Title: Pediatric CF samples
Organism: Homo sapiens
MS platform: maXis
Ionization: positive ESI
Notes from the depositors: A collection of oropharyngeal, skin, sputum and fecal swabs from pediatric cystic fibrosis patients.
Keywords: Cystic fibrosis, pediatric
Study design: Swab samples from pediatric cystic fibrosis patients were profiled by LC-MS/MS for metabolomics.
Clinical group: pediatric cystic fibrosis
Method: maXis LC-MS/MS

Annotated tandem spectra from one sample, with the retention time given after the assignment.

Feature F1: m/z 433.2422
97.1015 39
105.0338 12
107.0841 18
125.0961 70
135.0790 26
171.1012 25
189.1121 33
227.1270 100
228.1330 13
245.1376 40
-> Ion formula probably C21H37O9+. tR 5.2 min.
Peak assignments: 97.1015 C7H13+; 105.0338 C7H5O+; 125.0961 C8H13O+; 171.1012 C9H15O3+; 189.1121 C9H17O4+; 227.1270 C12H19O4+; 245.1376 C12H21O5+

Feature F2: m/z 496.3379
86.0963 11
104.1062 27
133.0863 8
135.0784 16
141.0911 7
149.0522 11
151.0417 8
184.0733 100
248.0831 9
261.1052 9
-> Lipid: LPC 16:0 (C24H50NO7P, [M+H]+). tR 6.8 min.
Peak assignments: 86.0963 C5H12N+; 104.1062 C5H14NO+; 141.0911 C8H13O2+; 184.0733 C5H15NO4P+

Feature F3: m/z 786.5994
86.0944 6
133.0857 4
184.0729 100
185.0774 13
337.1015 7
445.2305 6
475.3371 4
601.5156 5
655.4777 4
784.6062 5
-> Composition C44H85NO8P+; not identified further. tR 9.2 min.
Peak assignments: 184.0729 C5H15NO4P+; 601.5156 C39H69O4+

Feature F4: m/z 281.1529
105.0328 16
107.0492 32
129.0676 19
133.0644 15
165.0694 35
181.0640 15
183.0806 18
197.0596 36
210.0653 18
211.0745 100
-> Composition C19H21O2+; not identified further. tR 5.4 min.
Peak assignments: 105.0328 C7H5O+; 107.0492 C7H7O+; 133.0644 C9H9O+; 165.0694 C13H9+; 181.0640 C13H9O+; 183.0806 C13H11O+ (loss of C6H10O); 197.0596 C13H9O2+ (loss of C6H12); 211.0745 C14H11O2+ (loss of C5H10)
Possible structures for C19H20O2 [M+H]+ (probability): 0.31 4-O-Methylhonokiol, C=CCc1ccc(O)c(-c2ccc(OC)c(CC=C)c2)c1; 0.04 2-(4-methoxy-3-prop-2-enylphenyl)-6-prop-2-enylphenol, C=CCc1cc(-c2cccc(CC=C)c2O)ccc1OC; 0.03 [1,1'-Biphenyl]-4-ol, 2'-methoxy-3,5'-di-2-propenyl-, C=CCc1ccc(OC)c(-c2ccc(O)c(CC=C)c2)c1; 0.62 other

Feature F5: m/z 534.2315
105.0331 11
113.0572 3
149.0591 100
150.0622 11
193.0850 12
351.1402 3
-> Likely formula C27H32O10 ([M+NH4]+, ion C27H36NO10+). tR 6.8 min.
Peak assignments: 105.0331 C7H5O+; 149.0591 C9H9O2+; 193.0850 C11H13O3+
Possible structures for C27H32O10 [M+NH4]+ (probability): 0.20 O=C(CCCC(=O)OCCOCCOC(=O)c1ccccc1)OCCOCCOC(=O)c1ccccc1 (in silico); 0.80 other
